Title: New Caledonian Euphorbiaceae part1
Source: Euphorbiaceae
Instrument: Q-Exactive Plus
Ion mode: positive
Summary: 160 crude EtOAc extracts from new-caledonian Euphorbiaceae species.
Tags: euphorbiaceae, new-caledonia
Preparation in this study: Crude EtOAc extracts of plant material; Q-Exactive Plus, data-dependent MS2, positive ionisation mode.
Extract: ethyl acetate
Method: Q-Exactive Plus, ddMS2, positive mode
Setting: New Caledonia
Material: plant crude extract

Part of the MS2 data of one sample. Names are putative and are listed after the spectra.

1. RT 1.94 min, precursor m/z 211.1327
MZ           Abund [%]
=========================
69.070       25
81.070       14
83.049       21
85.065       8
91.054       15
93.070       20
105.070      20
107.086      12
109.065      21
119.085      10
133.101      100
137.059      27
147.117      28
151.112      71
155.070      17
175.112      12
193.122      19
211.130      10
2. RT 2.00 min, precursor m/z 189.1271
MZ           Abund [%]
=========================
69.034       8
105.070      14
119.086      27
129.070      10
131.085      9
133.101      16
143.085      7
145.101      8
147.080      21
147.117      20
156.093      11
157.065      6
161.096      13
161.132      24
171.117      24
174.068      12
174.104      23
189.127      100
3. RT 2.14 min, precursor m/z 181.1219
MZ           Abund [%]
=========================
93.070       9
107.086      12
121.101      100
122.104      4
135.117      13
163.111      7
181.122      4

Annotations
1 (211.1327): C12H18O3, seen as [M+H]+. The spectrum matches Jasmonic acid, CCC=CCC1C(=O)CCC1CC(=O)O (MSI level 2). (Lipids and lipid-like molecules > Fatty Acyls).
Assigned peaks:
- 193.122 = C12H17O2+ (H2O lost)
- 175.112 = C12H15O+ (2 H2O lost)
- 155.070 = C8H11O3+ (C4H8 lost)
- 151.112 = C10H15O+ (C2H4O2 lost)
- 137.059 = C8H9O2+ (C4H10O lost)
- 119.085 = C9H11+ (C3H8O3 lost)
- 109.065 = C7H9O+
- 107.086 = C8H11+
- 105.070 = C8H9+
- 93.070 = C7H9+
- 91.054 = C7H7+
- 85.065 = C5H9O+
- 83.049 = C5H7O+
- 81.070 = C6H9+
- 69.070 = C5H9+
2 (189.1271): No confident match or formula.
3 (181.1219): Level 3: C11H16O2 | [M+H]+ | Dihydroactinidiolide or isomer | CC1(C)CCCC2(C)OC(=O)C=C12. (Organoheterocyclic compounds / Benzofurans).
Assigned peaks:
- 181.122 = C11H17O2+ (precursor)
- 163.111 = C11H15O+ (H2O lost)
- 107.086 = C8H11+ (C3H6O2 lost)
- 93.070 = C7H9+ (C4H8O2 lost)
